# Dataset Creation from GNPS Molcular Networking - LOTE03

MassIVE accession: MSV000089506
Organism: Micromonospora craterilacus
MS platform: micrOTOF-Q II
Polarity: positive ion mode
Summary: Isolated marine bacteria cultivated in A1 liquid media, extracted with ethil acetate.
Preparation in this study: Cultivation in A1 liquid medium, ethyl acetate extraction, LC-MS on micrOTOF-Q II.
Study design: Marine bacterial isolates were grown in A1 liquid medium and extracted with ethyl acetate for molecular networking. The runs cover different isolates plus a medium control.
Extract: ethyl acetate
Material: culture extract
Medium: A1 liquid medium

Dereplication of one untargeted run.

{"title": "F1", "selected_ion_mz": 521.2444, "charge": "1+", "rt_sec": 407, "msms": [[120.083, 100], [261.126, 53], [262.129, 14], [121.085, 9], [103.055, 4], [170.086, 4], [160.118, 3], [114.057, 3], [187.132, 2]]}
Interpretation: Composition C28H33N4O6+; not identified further. Likely class: Carboxylic acids and derivatives.
Peak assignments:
- 120.083 = C8H10N+
- 103.055 = C8H7+

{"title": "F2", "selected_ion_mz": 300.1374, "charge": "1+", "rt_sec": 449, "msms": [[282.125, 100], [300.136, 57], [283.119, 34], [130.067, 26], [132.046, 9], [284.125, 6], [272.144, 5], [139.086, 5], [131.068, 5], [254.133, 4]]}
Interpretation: C16H18N3O3+; most likely C16H17N3O3 as [M+H]+. No structure assigned.
Possible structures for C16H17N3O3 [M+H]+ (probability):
- 0.48 O=C1C2CC3(O)c4ccccc4NC3N2C(=O)C2CCCN12
- 0.52 other
Peak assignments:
- 300.136 = C16H18N3O3+ (precursor)
- 282.125 = C16H16N3O2+ (loss of H2O)
- 139.086 = C7H11N2O+
- 132.046 = C8H6NO+
- 130.067 = C9H8N+

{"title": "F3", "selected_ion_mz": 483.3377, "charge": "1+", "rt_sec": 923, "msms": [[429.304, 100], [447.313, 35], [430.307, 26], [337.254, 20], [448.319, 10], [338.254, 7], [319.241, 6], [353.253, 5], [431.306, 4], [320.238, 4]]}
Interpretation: C27H47O7+; most likely C27H46O7 as [M+H]+. No structure assigned. Likely class: Steroids and steroid derivatives.
Possible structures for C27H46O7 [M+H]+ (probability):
- 0.09 CC(CCC(=O)OCC(O)CO)C1CCC2C3C(O)CC4CC(O)CCC4(C)C3CC(O)C12C (in silico)
- 0.03 CC(CCC(=O)OC(CO)CO)C1CCC2C3C(O)CC4CC(O)CCC4(C)C3CC(O)C12C (in silico)
- 0.88 other
Peak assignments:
- 447.313 = C27H43O5+ (loss of 2 H2O)
- 429.304 = C27H41O4+ (loss of 3 H2O)
- 353.253 = C17H37O7+
- 337.254 = C24H33O+
- 319.241 = C24H31+

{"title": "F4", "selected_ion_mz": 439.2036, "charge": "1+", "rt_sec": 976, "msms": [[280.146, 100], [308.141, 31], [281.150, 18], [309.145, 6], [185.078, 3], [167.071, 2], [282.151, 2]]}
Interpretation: C23H27N4O5+; most likely C23H26N4O5 as [M+H]+. No structure assigned. Likely class: Carboxylic acids and derivatives.
Peak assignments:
- 308.141 = C18H18N3O2+
- 280.146 = C17H18N3O+

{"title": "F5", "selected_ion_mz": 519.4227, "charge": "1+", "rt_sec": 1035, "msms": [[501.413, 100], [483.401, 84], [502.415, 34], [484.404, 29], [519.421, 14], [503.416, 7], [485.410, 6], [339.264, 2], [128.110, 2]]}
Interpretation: Formula only (level 4): ion C36H55O2+; adduct uncertain.
Peak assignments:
- 519.421 = C36H55O2+ (precursor)
- 501.413 = C36H53O+ (loss of H2O)
- 483.401 = C36H51+ (loss of 2 H2O)

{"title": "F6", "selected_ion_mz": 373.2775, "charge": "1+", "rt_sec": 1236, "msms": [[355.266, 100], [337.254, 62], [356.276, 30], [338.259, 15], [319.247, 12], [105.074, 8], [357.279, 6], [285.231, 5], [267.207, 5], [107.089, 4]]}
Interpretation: Composition C24H37O3+; not identified further.
Possible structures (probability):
- 0.07 cholic acid, CC(CCC(=O)O)C1CCC2C3C(O)CC4CC(O)CCC4(C)C3CC(O)C12C as [M+H-2H2O]+
- 0.03 3a,7k-chenodeoxy-cholic-acid, CC(CCC(=O)O)C1CCC2C3C(=O)CC4CC(O)CCC4(C)C3CCC12C as [M+H-H2O]+
- 0.90 other
Peak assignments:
- 355.266 = C24H35O2+ (loss of H2O)
- 337.254 = C24H33O+ (loss of 2 H2O)

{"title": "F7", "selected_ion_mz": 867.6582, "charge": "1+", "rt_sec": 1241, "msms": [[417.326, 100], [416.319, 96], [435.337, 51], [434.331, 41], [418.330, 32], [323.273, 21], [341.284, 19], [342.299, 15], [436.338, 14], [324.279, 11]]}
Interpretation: Composition C52H87N2O8+; not identified further. Likely class: Steroids and steroid derivatives.
Peak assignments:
- 342.299 = C20H40NO3+

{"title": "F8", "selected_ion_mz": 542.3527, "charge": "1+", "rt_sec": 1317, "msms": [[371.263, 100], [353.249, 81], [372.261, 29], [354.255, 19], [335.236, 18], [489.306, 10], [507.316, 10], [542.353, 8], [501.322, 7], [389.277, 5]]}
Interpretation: C32H48NO6+; most likely C32H44O6 as [M+NH4]+. No structure assigned. Likely class: Steroids and steroid derivatives.
Peak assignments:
- 542.353 = C32H48NO6+ (precursor)
- 507.316 = C32H43O5+ (loss of H2O + NH3)
- 501.322 = C30H45O6+ (loss of C2H3N)
- 489.306 = C32H41O4+ (loss of 2 H2O + NH3)
- 371.263 = C24H35O3+
- 353.249 = C24H33O2+
- 335.236 = C24H31O+

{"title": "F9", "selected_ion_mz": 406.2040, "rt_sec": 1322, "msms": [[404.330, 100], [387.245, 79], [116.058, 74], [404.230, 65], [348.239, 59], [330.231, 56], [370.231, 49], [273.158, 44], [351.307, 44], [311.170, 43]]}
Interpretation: No annotation.

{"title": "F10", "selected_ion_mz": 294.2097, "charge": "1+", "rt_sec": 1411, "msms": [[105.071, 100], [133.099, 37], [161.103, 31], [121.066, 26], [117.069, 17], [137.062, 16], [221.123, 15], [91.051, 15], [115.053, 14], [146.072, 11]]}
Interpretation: Composition C17H28NO3+; not identified further.
Peak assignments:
- 137.062 = C8H9O2+
- 121.066 = C8H9O+
- 117.069 = C9H9+
- 115.053 = C9H7+
- 105.071 = C8H9+

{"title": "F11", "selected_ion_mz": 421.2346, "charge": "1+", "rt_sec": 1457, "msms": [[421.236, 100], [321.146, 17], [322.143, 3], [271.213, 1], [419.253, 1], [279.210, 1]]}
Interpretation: [M+Na]+ of C18H39O7P: Tri(butoxyethyl)phosphate, CCCCOCCOP(=O)(OCCOCCCC)OCCOCCCC.
Possible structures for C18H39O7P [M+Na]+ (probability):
- 0.92 Tri(butoxyethyl)phosphate, CCCCOCCOP(=O)(OCCOCCCC)OCCOCCCC
- 0.08 other
Peak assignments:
- 421.236 = C18H39NaO7P+ (precursor)
- 321.146 = C12H27NaO6P+

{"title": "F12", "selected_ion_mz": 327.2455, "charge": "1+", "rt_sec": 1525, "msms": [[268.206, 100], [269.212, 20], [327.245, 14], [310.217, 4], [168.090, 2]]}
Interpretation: Composition C21H31N2O+; not identified further.
Peak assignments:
- 327.245 = C21H31N2O+ (precursor)
- 310.217 = C21H28NO+ (loss of NH3)
- 268.206 = C19H26N+ (loss of C2H5NO)

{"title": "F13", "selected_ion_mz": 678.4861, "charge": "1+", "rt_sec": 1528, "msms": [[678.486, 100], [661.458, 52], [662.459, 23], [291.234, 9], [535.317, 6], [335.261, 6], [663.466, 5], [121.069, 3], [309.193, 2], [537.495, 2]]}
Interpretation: C35H68NO11+; most likely C35H64O11 as [M+NH4]+. No structure assigned.
Possible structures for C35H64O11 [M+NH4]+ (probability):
- 0.49 CCCCCCCCCc1ccc(OCCOCCOCCOCCOCCOCCOCCOCCOCCOCCO)cc1
- 0.04 CC(C)CCCCCCc1ccc(OCCOCCOCCOCCOCCOCCOCCOCCOCCOCCO)cc1
- 0.04 CCCCCCCCCc1ccccc1OCCOCCOCCOCCOCCOCCOCCOCCOCCOCCO
- 0.04 CC(C)C(C)CC(C)(C)c1ccc(OCCOCCOCCOCCOCCOCCOCCOCCOCCOCCO)cc1
- 0.04 CCCCCCC(C)(C)c1ccc(OCCOCCOCCOCCOCCOCCOCCOCCOCCOCCO)cc1
- 0.35 other
Peak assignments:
- 678.486 = C35H68NO11+ (precursor)
- 661.458 = C35H65O11+ (loss of NH3)
- 537.495 = C34H65O4+
- 535.317 = C26H47O11+
- 309.193 = C14H29O7+
- 291.234 = C19H31O2+

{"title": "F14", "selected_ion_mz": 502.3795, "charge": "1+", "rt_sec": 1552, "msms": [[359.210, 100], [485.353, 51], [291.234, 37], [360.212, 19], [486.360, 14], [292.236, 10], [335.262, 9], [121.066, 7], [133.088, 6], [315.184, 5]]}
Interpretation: C27H52NO7+; most likely C27H48O7 as [M+NH4]+. No structure assigned.
Possible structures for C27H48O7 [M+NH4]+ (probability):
- 0.16 CCCCCCC(C)(C)c1ccc(OCCOCCOCCOCCOCCOCCO)cc1
- 0.04 CCCCCCCCCc1ccc(OCCOCCOCCOCCOCCOCCO)cc1
- 0.80 other
Peak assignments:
- 485.353 = C27H49O7+ (loss of NH3)
- 359.210 = C18H31O7+
- 315.184 = C16H27O6+
- 121.066 = C8H9O+

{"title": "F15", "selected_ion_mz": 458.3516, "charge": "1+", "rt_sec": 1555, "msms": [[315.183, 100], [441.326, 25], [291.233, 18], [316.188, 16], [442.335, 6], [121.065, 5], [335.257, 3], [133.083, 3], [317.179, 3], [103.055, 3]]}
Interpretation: C25H48NO6+; most likely C25H44O6 as [M+NH4]+. No structure assigned.
Possible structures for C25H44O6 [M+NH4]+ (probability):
- 0.26 CCCCCCC(C)(C)c1ccc(OCCOCCOCCOCCOCCO)cc1
- 0.11 CCCCCCCCCc1ccc(OCCOCCOCCOCCOCCO)cc1
- 0.04 CCCCCC(C)(CC)c1ccc(OCCOCCOCCOCCOCCO)cc1
- 0.59 other
Peak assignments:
- 441.326 = C25H45O6+ (loss of NH3)
- 315.183 = C16H27O6+
- 121.065 = C8H9O+

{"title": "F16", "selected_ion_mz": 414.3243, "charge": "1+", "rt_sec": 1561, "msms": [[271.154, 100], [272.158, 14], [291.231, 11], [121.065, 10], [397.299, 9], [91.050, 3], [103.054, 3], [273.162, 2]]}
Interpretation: C23H44NO5+; most likely C23H40O5 as [M+NH4]+. No structure assigned.
Possible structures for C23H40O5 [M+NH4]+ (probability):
- 0.49 CCCCCCC(C)(C)c1ccc(OCCOCCOCCOCCO)cc1
- 0.11 nonoxynol 4, CCCCCCCCCc1ccc(OCCOCCOCCOCCO)cc1
- 0.40 other
Peak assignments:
- 397.299 = C23H41O5+ (loss of NH3)
- 271.154 = C14H23O5+
- 121.065 = C8H9O+

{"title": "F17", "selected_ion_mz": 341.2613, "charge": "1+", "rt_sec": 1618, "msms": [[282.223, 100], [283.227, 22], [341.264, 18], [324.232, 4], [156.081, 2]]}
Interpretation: C22H33N2O+ fits the precursor and fragments; [M+H]+ of C22H32N2O. Structure not assigned.
Peak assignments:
- 282.223 = C20H28N+ (loss of C2H5NO)

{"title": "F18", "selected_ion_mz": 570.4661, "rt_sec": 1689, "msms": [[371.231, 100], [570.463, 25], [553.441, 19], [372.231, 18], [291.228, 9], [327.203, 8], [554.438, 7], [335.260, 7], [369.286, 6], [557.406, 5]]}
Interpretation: Not annotated.

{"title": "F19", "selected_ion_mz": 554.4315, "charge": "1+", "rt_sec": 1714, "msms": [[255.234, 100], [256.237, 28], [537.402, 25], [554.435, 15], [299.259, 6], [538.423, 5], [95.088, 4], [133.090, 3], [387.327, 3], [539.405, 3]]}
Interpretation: C28H60NO9+; most likely C28H56O9 as [M+NH4]+. No structure assigned. Likely class: Fatty Acyls.
Possible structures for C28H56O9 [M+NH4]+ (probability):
- 0.50 CCCCCCCCCCCCCC(=O)OCCOCCOCCOCCOCCOCCOCCO
- 0.50 other
Peak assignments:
- 537.402 = C28H57O9+ (loss of NH3)
- 299.259 = C18H35O3+
- 255.234 = C16H31O2+
